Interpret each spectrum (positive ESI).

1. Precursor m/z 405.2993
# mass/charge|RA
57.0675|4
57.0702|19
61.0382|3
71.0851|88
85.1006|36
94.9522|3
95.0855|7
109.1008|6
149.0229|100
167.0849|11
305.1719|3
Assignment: Composition C25H41O4+; not identified further. (p = 0.99). tR 11.5 min.
Assigned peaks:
  167.0849 C13H11+
  149.0229 C8H5O3+
  109.1008 C8H13+
  95.0855 C7H11+
  85.1006 C6H13+
  71.0851 C5H11+
  57.0702 C4H9+

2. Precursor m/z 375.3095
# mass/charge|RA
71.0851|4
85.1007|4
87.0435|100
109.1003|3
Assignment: Ion C21H43O5+, likely [M+H]+ of C21H42O5; structure open. (p = 0.97). tR 10.8 min.
Assigned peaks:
  87.0435 C4H7O2+
  85.1007 C6H13+
  71.0851 C5H11+
Candidates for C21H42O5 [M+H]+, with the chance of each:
  28% 2-[2-(2-tridecoxyethoxy)ethoxy]ethyl acetate, CCCCCCCCCCCCCOCCOCCOCCOC(C)=O
  3% nonyl 4-[2-(2-butoxyethoxy)ethoxy]butanoate, CCCCCCCCCOC(=O)CCCOCCOCCOCCCC
  69% none of these

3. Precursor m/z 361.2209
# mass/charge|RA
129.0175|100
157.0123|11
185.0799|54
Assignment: C18H32O7, seen as [M+H]+. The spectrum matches Tributyl citrate, CCCCOC(=O)CC(O)(CC(=O)OCCCC)C(=O)OCCCC (MSI level 2). tR 9.8 min.
Assigned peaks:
  185.0799 C9H13O4+
  157.0123 C6H5O5+
  129.0175 C5H5O4+

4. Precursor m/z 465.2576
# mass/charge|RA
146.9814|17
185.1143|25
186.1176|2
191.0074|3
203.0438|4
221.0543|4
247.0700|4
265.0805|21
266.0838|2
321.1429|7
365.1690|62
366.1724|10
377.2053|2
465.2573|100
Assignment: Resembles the [M+Na]+ spectrum of a known compound (CCCCOCCOP(=O)(OCCOCCCC)OCCOCCC(C)O, m/z 437.2275); the precursor differs by +C2H4. So [M+Na]+ of C20H43O8P. The link is tentative. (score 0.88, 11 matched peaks). tR 9.6 min.
Assigned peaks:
  465.2573 precursor
  365.1690 C14H31NaO7P+
  321.1429 C12H27NaO6P+
  265.0805 C8H19NaO6P+
  247.0700 C8H17NaO5P+
  221.0543 C6H15NaO5P+
  203.0438 C6H13NaO4P+
  185.1143 C8H18NaO3+
  146.9814 C2H5NaO4P+

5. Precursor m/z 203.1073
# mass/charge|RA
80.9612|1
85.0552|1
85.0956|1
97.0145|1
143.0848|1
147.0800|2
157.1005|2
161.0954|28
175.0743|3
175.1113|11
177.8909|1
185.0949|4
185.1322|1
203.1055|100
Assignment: Composition C13H15O2+; not identified further. (p = 1.00). tR 15.1 min.
Assigned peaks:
  203.1055 precursor
  185.0949 C13H13O+ (H2O lost)
  175.1113 C12H15O+ (CO lost)
  175.0743 C11H11O2+ (C2H4 lost)
  161.0954 C11H13O+ (C2H2O lost)
  157.1005 C12H13+ (CH2O2 lost)
  147.0800 C10H11O+ (C3H4O lost)

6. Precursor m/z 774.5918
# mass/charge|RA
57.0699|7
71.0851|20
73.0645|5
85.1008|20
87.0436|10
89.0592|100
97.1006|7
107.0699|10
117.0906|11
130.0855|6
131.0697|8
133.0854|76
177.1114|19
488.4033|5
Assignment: Ion C39H84NO13+, likely [M+NH4]+ of C39H80O13; structure open. (p = 0.95). tR 11.0 min.
Assigned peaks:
  177.1114 C8H17O4+
  133.0854 C6H13O3+
  131.0697 C6H11O3+
  117.0906 C6H13O2+
  107.0699 C4H11O3+
  97.1006 C7H13+
  89.0592 C4H9O2+
  87.0436 C4H7O2+
  85.1008 C6H13+
  73.0645 C4H9O+
  71.0851 C5H11+
  57.0699 C4H9+
Candidates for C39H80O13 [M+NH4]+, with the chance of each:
  49% CCCCCCCCCCCCCCCOCCOCCOCCOCCOCCOCCOCCOCCOCCOCCOCCOCCO
  51% none of these

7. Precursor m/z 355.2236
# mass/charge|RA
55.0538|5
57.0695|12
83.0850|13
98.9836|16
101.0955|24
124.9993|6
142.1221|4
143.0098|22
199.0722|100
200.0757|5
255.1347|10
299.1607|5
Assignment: Ion C16H36O6P+, likely [M+H]+ of C16H35O6P; structure open. (p = 0.99). tR 9.5 min.
Assigned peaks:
  299.1607 C12H28O6P+ (C4H8 lost)
  255.1347 C10H24O5P+
  199.0722 C6H16O5P+
  143.0098 C2H8O5P+
  124.9993 C2H6O4P+
  101.0955 C6H13O+
  98.9836 H4O4P+
  83.0850 C6H11+
  57.0695 C4H9+
  55.0538 C4H7+
Candidates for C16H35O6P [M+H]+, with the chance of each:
  22% CCCCOCCOP(=O)(OCCCC)OCCOCCCC (in silico)
  78% none of these

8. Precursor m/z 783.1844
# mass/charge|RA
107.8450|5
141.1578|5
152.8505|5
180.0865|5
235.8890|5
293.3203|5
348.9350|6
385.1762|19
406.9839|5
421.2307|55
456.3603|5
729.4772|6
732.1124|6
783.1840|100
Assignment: No annotation. tR 12.1 min.

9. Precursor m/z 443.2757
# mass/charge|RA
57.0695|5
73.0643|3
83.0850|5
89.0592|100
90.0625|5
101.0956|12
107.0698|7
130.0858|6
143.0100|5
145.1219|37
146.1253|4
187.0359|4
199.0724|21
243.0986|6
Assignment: Ion C20H44O8P+, likely [M+H]+ of C20H43O8P; structure open. (p = 0.96). tR 9.6 min.
Assigned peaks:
  243.0986 C8H20O6P+
  199.0724 C6H16O5P+
  187.0359 C4H12O6P+
  145.1219 C8H17O2+
  143.0100 C2H8O5P+
  107.0698 C4H11O3+
  101.0956 C6H13O+
  89.0592 C4H9O2+
  83.0850 C6H11+
  57.0695 C4H9+
Candidates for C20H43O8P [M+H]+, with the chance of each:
  9% CCCCOCCOCCOP(=O)(OCCOCCCC)OCCOCCCC (in silico)
  8% CCCCOCCOCCOP(=O)(OCCCC)OCCOCCOCCCC (in silico)
  83% none of these

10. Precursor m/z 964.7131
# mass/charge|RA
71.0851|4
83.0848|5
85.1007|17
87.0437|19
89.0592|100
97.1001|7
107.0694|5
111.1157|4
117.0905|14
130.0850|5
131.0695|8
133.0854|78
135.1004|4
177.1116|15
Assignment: Ion C48H102NO17+, likely [M+NH4]+ of C48H98O17; structure open. (p = 0.94). tR 11.2 min.
Assigned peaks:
  177.1116 C8H17O4+
  133.0854 C6H13O3+
  131.0695 C6H11O3+
  117.0905 C6H13O2+
  107.0694 C4H11O3+
  97.1001 C7H13+
  89.0592 C4H9O2+
  87.0437 C4H7O2+
  85.1007 C6H13+
  83.0848 C6H11+
Candidates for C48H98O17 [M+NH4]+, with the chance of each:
  30% CCCCCCCCCCCCCCCCOCCOCCOCCOCCOCCOCCOCCOCCOCCOCCOCCOCCOCCOCCOCCOCCO
  70% none of these

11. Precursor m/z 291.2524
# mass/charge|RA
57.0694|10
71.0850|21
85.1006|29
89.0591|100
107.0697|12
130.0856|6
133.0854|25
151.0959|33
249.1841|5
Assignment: Ion C16H35O4+, likely [M+H]+ of C16H34O4; structure open. (p = 0.97). tR 9.5 min.
Assigned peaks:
  151.0959 C6H15O4+
  107.0697 C4H11O3+
  85.1006 C6H13+
  71.0850 C5H11+
  57.0694 C4H9+
Candidates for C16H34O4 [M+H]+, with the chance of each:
  30% 2-[2-(2-decoxyethoxy)ethoxy]ethanol, CCCCCCCCCCOCCOCCOCCO
  16% 2-[2-[2-(8-methylnonoxy)ethoxy]ethoxy]ethanol, CC(C)CCCCCCCOCCOCCOCCO
  6% 2-[2-[2-(7-methylnonoxy)ethoxy]ethoxy]ethanol, CCC(C)CCCCCCOCCOCCOCCO
  6% 2-[2-[2-(3-methylnonoxy)ethoxy]ethoxy]ethanol, CCCCCCC(C)CCOCCOCCOCCO
  42% none of these

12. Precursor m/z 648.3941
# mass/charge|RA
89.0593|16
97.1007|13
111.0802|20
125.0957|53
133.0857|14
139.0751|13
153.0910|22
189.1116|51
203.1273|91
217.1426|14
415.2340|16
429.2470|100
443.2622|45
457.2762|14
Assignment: Ion C32H58NO12+, likely [M+NH4]+ of C32H54O12; structure open. (p = 0.97). tR 10.2 min.
Assigned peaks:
  457.2762 C24H41O8+
  443.2622 C23H39O8+
  429.2470 C22H37O8+
  217.1426 C11H21O4+
  203.1273 C10H19O4+
  189.1116 C9H17O4+
  153.0910 C9H13O2+
  139.0751 C8H11O2+
  133.0857 C6H13O3+
  125.0957 C8H13O+
  111.0802 C7H11O+
  97.1007 C7H13+
  89.0593 C4H9O2+

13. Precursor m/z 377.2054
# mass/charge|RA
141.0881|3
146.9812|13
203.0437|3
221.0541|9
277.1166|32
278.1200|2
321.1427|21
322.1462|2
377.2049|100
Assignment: Ion C16H35NaO6P+, likely [M+Na]+ of C16H35O6P; structure open. (p = 0.99). tR 9.5 min.
Assigned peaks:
  377.2049 precursor
  321.1427 C12H27NaO6P+ (C4H8 lost)
  277.1166 C10H23NaO5P+
  221.0541 C6H15NaO5P+
  203.0437 C6H13NaO4P+
  146.9812 C2H5NaO4P+
  141.0881 C6H14NaO2+
Candidates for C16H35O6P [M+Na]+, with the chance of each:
  22% CCCCOCCOP(=O)(OCCCC)OCCOCCCC (in silico)
  78% none of these

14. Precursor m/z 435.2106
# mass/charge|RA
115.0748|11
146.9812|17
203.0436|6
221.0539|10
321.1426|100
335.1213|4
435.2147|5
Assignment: Ion C18H37NaO8P+, likely [M+Na]+ of C18H37O8P; structure open. Likely class: Organic phosphoric acids and derivatives. (p = 0.98). tR 12.8 min.
Assigned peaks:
  435.2147 precursor
  321.1426 C12H27NaO6P+
  221.0539 C6H15NaO5P+
  203.0436 C6H13NaO4P+
  146.9812 C2H5NaO4P+
  115.0748 C6H11O2+
Candidates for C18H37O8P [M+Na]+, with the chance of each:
  11% bis(2-butoxyethyl) 2-(4-oxobutoxy)ethyl phosphate, CCCCOCCOP(=O)(OCCOCCCC)OCCOCCCC=O
  8% CCCCOCCOP(=O)(OCCOCCCC)OCCOC(=O)CCC (in silico)
  3% CCCCOCCOP(=O)(OCCOCCCC)OCCOC(=O)C(C)C (in silico)
  78% none of these

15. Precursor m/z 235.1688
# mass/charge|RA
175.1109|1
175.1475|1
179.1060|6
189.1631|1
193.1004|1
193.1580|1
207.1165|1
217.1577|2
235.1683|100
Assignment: Composition C15H23O2+; not identified further. (p = 0.99). tR 9.5 min.
Assigned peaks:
  235.1683 precursor
  217.1577 C15H21O+ (H2O lost)
  193.1580 C13H21O+ (C2H2O lost)
  189.1631 C14H21+ (CH2O2 lost)
  179.1060 C11H15O2+ (C4H8 lost)
  175.1475 C13H19+ (C2H4O2 lost)
  175.1109 C12H15O+ (C3H8O lost)

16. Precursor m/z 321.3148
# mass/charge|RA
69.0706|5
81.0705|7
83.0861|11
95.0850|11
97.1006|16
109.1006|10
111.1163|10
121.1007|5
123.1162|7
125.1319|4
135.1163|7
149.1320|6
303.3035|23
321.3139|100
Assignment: Composition C22H41O+; not identified further. (p = 1.00). tR 12.0 min.
Assigned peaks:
  321.3139 precursor
  303.3035 C22H39+ (H2O lost)
  149.1320 C11H17+
  135.1163 C10H15+
  125.1319 C9H17+
  123.1162 C9H15+
  121.1007 C9H13+
  111.1163 C8H15+
  109.1006 C8H13+
  97.1006 C7H13+
  95.0850 C7H11+
  83.0861 C6H11+
  81.0705 C6H9+

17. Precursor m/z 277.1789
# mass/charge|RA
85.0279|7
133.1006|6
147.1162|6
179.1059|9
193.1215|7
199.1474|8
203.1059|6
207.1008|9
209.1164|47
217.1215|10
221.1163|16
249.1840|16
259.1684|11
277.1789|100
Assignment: Composition C17H25O3+; not identified further. (p = 0.99). tR 9.8 min.
Assigned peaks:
  277.1789 precursor
  259.1684 C17H23O2+ (H2O lost)
  249.1840 C16H25O2+ (CO lost)
  221.1163 C13H17O3+ (C4H8 lost)
  217.1215 C14H17O2+ (C3H8O lost)
  209.1164 C12H17O3+ (C5H8 lost)
  207.1008 C12H15O3+ (C5H10 lost)
  203.1059 C13H15O2+ (C4H10O lost)
  199.1474 C15H19+ (C2H6O3 lost)
  193.1215 C12H17O2+ (C5H8O lost)
  179.1059 C11H15O2+ (C6H10O lost)
  147.1162 C11H15+
  133.1006 C10H13+
  85.0279 C4H5O2+

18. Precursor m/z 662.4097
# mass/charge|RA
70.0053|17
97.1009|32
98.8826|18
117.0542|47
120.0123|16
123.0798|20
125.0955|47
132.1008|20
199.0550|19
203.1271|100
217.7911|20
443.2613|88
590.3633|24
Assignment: Ion C33H60NO12+, likely [M+NH4]+ of C33H56O12; structure open. (p = 0.92). tR 10.4 min.
Assigned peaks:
  590.3633 C30H54O11+•
  443.2613 C23H39O8+
  203.1271 C10H19O4+
  125.0955 C8H13O+
  123.0798 C8H11O+
  117.0542 C5H9O3+
  97.1009 C7H13+
Candidates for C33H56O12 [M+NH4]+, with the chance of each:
  22% COC(=O)CCCCCCCC(=O)OCC(COC(=O)CCCCCCCC(=O)OC)OC(=O)CCCCCCCC(=O)OC (in silico)
  78% none of these

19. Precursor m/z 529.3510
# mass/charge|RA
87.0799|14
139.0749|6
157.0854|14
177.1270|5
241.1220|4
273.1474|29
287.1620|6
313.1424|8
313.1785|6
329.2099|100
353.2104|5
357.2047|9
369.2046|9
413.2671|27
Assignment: Composition C32H49O6+; not identified further. (p = 0.99). tR 11.0 min.
Assigned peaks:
  413.2671 C26H37O4+
  369.2046 C23H29O4+
  357.2047 C22H29O4+
  353.2104 C23H29O3+
  329.2099 C21H29O3+
  313.1785 C20H25O3+
  313.1424 C19H21O4+
  287.1620 C18H23O3+
  273.1474 C17H21O3+
  241.1220 C16H17O2+
  177.1270 C12H17O+
  157.0854 C8H13O3+
  139.0749 C8H11O2+
  87.0799 C5H11O+

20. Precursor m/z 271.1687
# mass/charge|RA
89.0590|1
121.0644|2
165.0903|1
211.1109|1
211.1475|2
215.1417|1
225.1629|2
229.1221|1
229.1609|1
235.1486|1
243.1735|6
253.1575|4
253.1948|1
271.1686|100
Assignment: Composition C18H23O2+; not identified further. (p = 0.98). tR 10.1 min.
Assigned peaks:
  271.1686 precursor
  253.1575 C18H21O+ (H2O lost)
  243.1735 C17H23O+ (CO lost)
  229.1221 C15H17O2+ (C3H6 lost)
  225.1629 C17H21+ (CH2O2 lost)
  215.1417 C15H19O+ (C3H4O lost)
  211.1475 C16H19+ (C2H4O2 lost)
  211.1109 C15H15O+ (C3H8O lost)
  165.0903 C10H13O2+
  121.0644 C8H9O+

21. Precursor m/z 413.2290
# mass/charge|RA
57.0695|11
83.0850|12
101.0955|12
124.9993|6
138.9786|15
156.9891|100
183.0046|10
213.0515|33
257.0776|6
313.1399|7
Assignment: Ion C18H38O8P+, likely [M+H]+ of C18H37O8P; structure open. (p = 0.93). tR 9.6 min.
Assigned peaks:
  313.1399 C12H26O7P+
  257.0776 C8H18O7P+
  213.0515 C6H14O6P+
  183.0046 C4H8O6P+
  156.9891 C2H6O6P+
  138.9786 C2H4O5P+
  124.9993 C2H6O4P+
  101.0955 C6H13O+
  83.0850 C6H11+
  57.0695 C4H9+
Candidates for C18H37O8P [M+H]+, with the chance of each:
  17% CCCCOCCOP(=O)(OCCOCCCC)OCC(=O)OCCCC (in silico)
  83% none of these

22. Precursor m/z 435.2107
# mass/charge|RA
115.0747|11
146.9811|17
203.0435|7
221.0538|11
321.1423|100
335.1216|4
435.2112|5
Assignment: Ion C18H37NaO8P+, likely [M+Na]+ of C18H37O8P; structure open. (p = 0.98). tR 11.7 min.
Assigned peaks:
  435.2112 precursor
  321.1423 C12H27NaO6P+
  221.0538 C6H15NaO5P+
  203.0435 C6H13NaO4P+
  146.9811 C2H5NaO4P+
  115.0747 C6H11O2+
Candidates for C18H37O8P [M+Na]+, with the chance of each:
  11% bis(2-butoxyethyl) 2-(4-oxobutoxy)ethyl phosphate, CCCCOCCOP(=O)(OCCOCCCC)OCCOCCCC=O
  8% CCCCOCCOP(=O)(OCCOCCCC)OCCOC(=O)CCC (in silico)
  3% CCCCOCCOP(=O)(OCCOCCCC)OCCOC(=O)C(C)C (in silico)
  78% none of these

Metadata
Source given for the study: environmental samples
Acquired on: Q Exactive
Sample metadata: setting: GOSHIP cruise, Pacific, deep water (>500 m); material: deep seawater dissolved organic matter
Study: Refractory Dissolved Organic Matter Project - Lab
